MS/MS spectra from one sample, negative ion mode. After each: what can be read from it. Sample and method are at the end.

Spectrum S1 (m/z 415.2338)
59.0138 1000 [C2H3O2-]
71.0138 57 [C3H3O2-]
85.0295 29
89.0245 34
101.0242 29
113.0244 37
Assignment: The ion is C21H35O8-. Energy setting: 27.5.

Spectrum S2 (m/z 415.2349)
59.0138 81 [C2H3O2-]
85.0408 55 [C3H5N2O-]
87.0564 37 [C3H7N2O-]
91.0552 25 [C7H7-]
101.0720 73 [C4H9N2O-]
112.0279 70 [C4H4N2O2-•]
113.0358 83 [C4H5N2O2-]
125.0357 27 [C5H5N2O2-]
141.0671 225 [C6H9N2O2-]
141.1033 26 [C7H13N2O-]
143.1189 148 [C7H15N2O-]
146.0611 32 [C9H8NO-]
156.0777 69 [C6H10N3O2-]
160.0765 34 [C10H10NO-]
169.0983 69 [C8H13N2O2-]
172.1089 43 [C7H14N3O2-]
186.0561 56 [C11H8NO2-]
197.1289 34 [C10H17N2O2-]
201.1032 49 [C12H13N2O-]
217.0982 98 [C12H13N2O2-]
228.1716 240 [C11H22N3O2-]
248.1403 36 [C13H18N3O2-]
265.1668 54 [C13H21N4O2-]
271.1089 94 [C15H15N2O3-]
273.1609 106 [C16H21N2O2-]
341.1986 30 [C19H25N4O2- (C3H6O2 lost)]
371.2451 77 [C21H31N4O2- (CO2 lost)]
415.2349 1000 [precursor]
Assignment: The ion is C22H31N4O4-. Class: Carboxylic acids and derivatives. Energy setting: 27.5.

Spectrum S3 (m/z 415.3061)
59.0136 20
91.0400 20
279.2691 1000 [C19H35O-]
280.2726 69
297.2791 22
323.2590 527 [C20H35O3- (C3H8O3 lost)]
324.2616 46
337.2172 23
341.2693 949 [C20H37O4- (C3H6O2 lost)]
342.2732 69
415.3063 669 [precursor]
Assignment: The ion is C23H43O6-. Energy setting: 27.5.

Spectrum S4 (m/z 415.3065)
279.2691 988 [C19H35O-]
280.2726 77
297.2789 23
323.2589 503 [C20H35O3- (C3H8O3 lost)]
324.2621 37
341.2693 1000 [C20H37O4- (C3H6O2 lost)]
342.2726 94
415.3062 647 [precursor]
Assignment: The ion is C23H43O6-. Energy setting: 27.5.

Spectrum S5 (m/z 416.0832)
61.9883 115
85.0295 46 [C4H5O2-]
191.0560 1000 [C7H11O6-]
192.0594 30
353.0873 110
Assignment: Ion formula probably C16H18NO12-. Energy setting: 27.5.

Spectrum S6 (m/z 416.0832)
61.9883 116
85.0294 36
191.0560 1000 [C7H11O6-]
192.0595 35
353.0878 125
Assignment: Ion formula probably C16H18NO12-. Energy setting: 27.5.

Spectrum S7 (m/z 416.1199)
59.0138 1000 [C2H3O2-]
61.9883 482
71.0138 30
109.0294 51 [C6H5O2-]
123.0089 43
127.0398 37
137.0247 134 [C7H5O3-]
138.0318 30
151.0035 233
151.0398 35
152.0116 106 [C7H4O4-•]
153.0193 54 [C7H5O4-]
161.1335 87 [C12H17-]
166.0272 436 [C8H6O4-•]
167.0346 91 [C8H7O4-]
176.0112 48
177.0188 69 [C9H5O4-]
181.0507 791 [C9H9O4-]
191.0342 40 [C10H7O4-]
192.0425 84
205.1233 392 [C13H17O2-]
207.0660 88 [C11H11O4-]
219.0666 39
223.0615 41 [C11H11O5-]
249.1128 59 [C14H17O4-]
309.1345 57 [C16H21O6-]
387.1092 105
402.1314 83
Assignment: The ion is best explained as C17H22NO11-. Energy setting: 27.5.

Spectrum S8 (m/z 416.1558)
59.0137 20
61.9883 1000
140.0721 28
191.0565 44 [C7H11O6-]
201.1141 23
Assignment: Ion formula probably C18H26NO10-. Energy setting: 27.5.

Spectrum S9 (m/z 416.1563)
59.0136 48 [C2H3O2-]
61.9883 1000
138.0197 51 [C6H4NO3-]
139.0231 34
166.0275 24
181.0504 33
191.0564 71 [C7H11O6-]
223.0608 39
327.1253 22
Assignment: Ion formula probably C18H26NO10-. Energy setting: 27.5.

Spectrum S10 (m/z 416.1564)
59.0138 1000 [C2H3O2-]
69.0346 50 [C4H5O-]
71.0138 340 [C3H3O2-]
73.0295 27 [C3H5O2-]
81.0346 192 [C5H5O-]
85.0295 70 [C4H5O2-]
87.0090 25 [C3H3O3-]
89.0244 473 [C3H5O3-]
95.0140 25 [C5H3O2-]
101.0244 183 [C4H5O3-]
113.0245 238 [C5H5O3-]
119.0350 186
122.0612 392 [C7H8NO-]
125.0245 423 [C6H5O3-]
131.0352 26 [C5H7O4-]
139.0402 53 [C7H7O3-]
140.0436 36
143.0351 48 [C6H7O4-]
151.0766 28
161.0456 113
179.0562 283
191.0559 35 [C7H11O6-]
195.0658 89
357.1176 45
Assignment: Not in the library, but it fragments like Thalictricoside (O=[N+]([O-])CCc1ccc(OC2OC(COC3OCC(O)C(O)C3O)C(O)C(O)C2O)cc1) offset by -43.9898 = -CO2. Ion C18H26NO10-, neutral C18H27NO10. The formula is firmer than the structure. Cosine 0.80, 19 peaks. Energy setting: 27.5.

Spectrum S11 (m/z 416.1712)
55.0187 16 [C3H3O-]
57.0345 22 [C3H5O-]
59.0138 23 [C2H3O2-]
73.0294 38 [C3H5O2-]
84.0455 30 [C4H6NO-]
85.0295 43 [C4H5O2-]
97.0295 11 [C5H5O2-]
110.0612 11 [C6H8NO-]
113.0245 171 [C5H5O3-]
119.0501 10 [C8H7O-]
121.0657 12 [C8H9O-]
125.0245 57 [C6H5O3-]
138.0322 19 [C7H6O3-•]
139.0402 23 [C7H7O3-]
167.0348 15 [C8H7O4-]
175.0763 102 [C11H11O2-]
202.0873 14 [C12H12NO2-]
228.1037 13 [C14H14NO2-]
230.1180 20 [C14H16NO2-]
242.1189 21 [C15H16NO2-]
254.1543 25 [C17H20NO-]
298.1456 13 [C18H20NO3-]
302.1404 23 [C17H20NO4-]
310.1814 25 [C20H24NO2-]
316.1548 38 [C18H22NO4-]
354.1713 40 [C21H24NO4- (CH2O3 lost)]
372.1812 64 [C21H26NO5- (CO2 lost)]
416.1712 1000 [precursor]
Assignment: C22H26NO7-; most likely C22H27NO7 as [M-H]-. No structure assigned. Energy setting: 27.5.

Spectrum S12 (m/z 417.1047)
57.0345 45 [C3H5O-]
59.0138 609 [C2H3O2-]
71.0138 275 [C3H3O2-]
72.9930 82 [C2HO3-]
75.0087 187 [C2H3O3-]
85.0295 250 [C4H5O2-]
87.0088 78 [C3H3O3-]
89.0242 137 [C3H5O3-]
91.0187 102
95.0140 75 [C5H3O2-]
99.0089 112 [C4H3O3-]
108.0217 64
109.0296 66 [C6H5O2-]
113.0247 239 [C5H5O3-]
123.0452 436 [C7H7O2-]
129.0192 46 [C5H5O4-]
138.0324 41
153.0192 56 [C7H5O4-]
167.0349 814 [C8H7O4-]
182.0583 64
227.0565 47 [C10H11O6-]
231.0504 42 [C9H11O7-]
241.0722 78 [C11H13O6-]
249.0612 411 [C9H13O8-]
267.0719 224 [C9H15O9-]
354.0900 46
399.0912 115
417.1038 1000 [precursor]
Assignment: The ion is C17H21O12-. Energy setting: 27.5.

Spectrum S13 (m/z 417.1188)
59.0138 78 [C2H3O2-]
61.9883 483
68.9981 108 [C3HO2-]
71.0137 57 [C3H3O2-]
101.0244 41 [C4H5O3-]
108.0217 173 [C6H4O2-•]
121.0294 38
123.0452 183 [C7H7O2-]
135.0453 43 [C8H7O2-]
149.0244 216 [C8H5O3-]
150.0323 117 [C8H6O3-•]
152.0117 49
162.0322 82
163.0400 117 [C9H7O3-]
164.0479 252 [C9H8O3-•]
165.0560 47 [C9H9O3-]
177.0559 116 [C10H9O3-]
178.0270 207 [C9H6O4-•]
179.0712 90 [C10H11O3-]
193.0141 207 [C9H5O5-]
193.0504 467 [C10H9O4-]
194.0566 37
208.0375 471 [C10H8O5-•]
223.0609 1000 [C11H11O5-]
224.0643 51
343.1176 139 [C19H19O6- (C2H2O3 lost)]
373.1284 52 [C20H21O7- (CO2 lost)]
417.1182 82 [precursor]
Assignment: The ion is C21H21O9-. Energy setting: 27.5.

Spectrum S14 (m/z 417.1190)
59.0138 26
68.9981 47 [C3HO2-]
123.0087 59
125.0245 33
134.0374 576 [C8H6O2-•]
137.0245 62 [C7H5O3-]
138.0324 104 [C7H6O3-•]
139.0406 30
149.0609 159 [C9H9O2-]
153.0557 123 [C8H9O3-]
165.0193 50 [C8H5O4-]
174.0324 23
175.0033 43
178.0271 366 [C9H6O4-•]
189.0558 28
191.0560 61 [C7H11O6-]
192.0427 37
193.0144 144 [C9H5O5-]
193.0505 1000 [C10H9O4-]
194.0535 44
207.0664 27
208.0376 204 [C10H8O5-•]
223.0611 331 [C11H11O5-]
224.0653 21
233.0454 42 [C12H9O5-]
263.0562 53 [C13H11O6-]
343.1182 30
417.1196 111 [precursor]
Assignment: The ion is C21H21O9-. Energy setting: 27.5.

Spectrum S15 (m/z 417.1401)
59.0138 1000 [C2H3O2-]
61.9883 102
71.0138 54 [C3H3O2-]
85.0295 21
89.0244 52 [C3H5O3-]
101.0244 46 [C4H5O3-]
119.0353 21
123.0089 42
138.0322 85
153.0556 71 [C8H9O3-]
182.0584 77
Assignment: The ion is C18H25O11-. Energy setting: 27.5.

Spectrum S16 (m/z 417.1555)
211.0765 28
212.0840 38
239.0714 33
240.0790 631 [C15H12O3-•]
241.0826 38
255.1025 1000 [C16H15O3-]
256.1060 66
Assignment: C22H25O8-; most likely C22H26O8 as [M-H]-. No structure assigned. Energy setting: 27.5.
Possible structures for C22H26O8 [M-H]- (probability): COc1ccc(C=Cc2cc(O)c(C)c(OC3OC(CO)C(O)C(O)C3O)c2)cc1 (in silico), p=0.06 | COc1ccc(C=Cc2ccc(OC3OC(CO)C(O)C(O)C3O)c(OC)c2)cc1, p=0.06 | not listed, p=0.88

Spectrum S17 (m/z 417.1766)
59.0138 1000 [C2H3O2-]
61.9884 28
69.0346 35
71.0138 263 [C3H3O2-]
73.0295 40 [C3H5O2-]
81.0346 89 [C5H5O-]
85.0295 70 [C4H5O2-]
89.0244 258 [C3H5O3-]
101.0244 166 [C4H5O3-]
113.0245 156 [C5H5O3-]
119.0349 103 [C4H7O4-]
125.0245 199 [C6H5O3-]
141.0561 21
143.0350 22
161.0455 179 [C6H9O5-]
177.0916 36
179.0562 64 [C6H11O6-]
195.0662 55 [C10H11O4-]
265.1295 30
357.1196 20
357.1560 206 [C17H25O8- (C2H4O2 lost)]
417.1740 43 [precursor]
Assignment: The ion is C19H29O10-. Energy setting: 27.5.

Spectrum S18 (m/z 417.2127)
59.0138 1000 [C2H3O2-]
111.0816 37
125.0974 37
173.0818 33
187.0977 29
417.2109 38 [precursor]
Assignment: The ion is C20H33O9-. Energy setting: 27.5.

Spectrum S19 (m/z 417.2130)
59.0138 1000 [C2H3O2-]
111.0818 32
125.0971 31
173.0818 31
187.0973 27
417.2119 39 [precursor]
Assignment: Ion formula probably C20H33O9-. Energy setting: 27.5.

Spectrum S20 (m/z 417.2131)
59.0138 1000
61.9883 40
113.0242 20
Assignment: Unassigned. Energy setting: 27.5.

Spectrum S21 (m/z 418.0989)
59.0138 254 [C2H3O2-]
61.9883 1000
71.0138 32
128.0355 62 [C5H6NO3-]
139.0403 44 [C7H7O3-]
269.1027 29
289.1236 21
305.1232 27
Assignment: Level 4: C16H20NO12-. Energy setting: 27.5.

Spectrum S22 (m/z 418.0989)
59.0138 274 [C2H3O2-]
61.9883 1000
71.0138 27
73.0294 32
85.0296 22
101.0247 24
128.0352 23
134.0373 28
165.0196 29
180.0424 21
191.0563 24
193.0510 31
195.0663 35
241.0510 21
269.1044 31
374.2339 37
Assignment: Formula only (level 4): ion C16H20NO12-; adduct uncertain. Energy setting: 27.5.

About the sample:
Study organism: Stemona japonica
Instrument: Q Exactive
Study: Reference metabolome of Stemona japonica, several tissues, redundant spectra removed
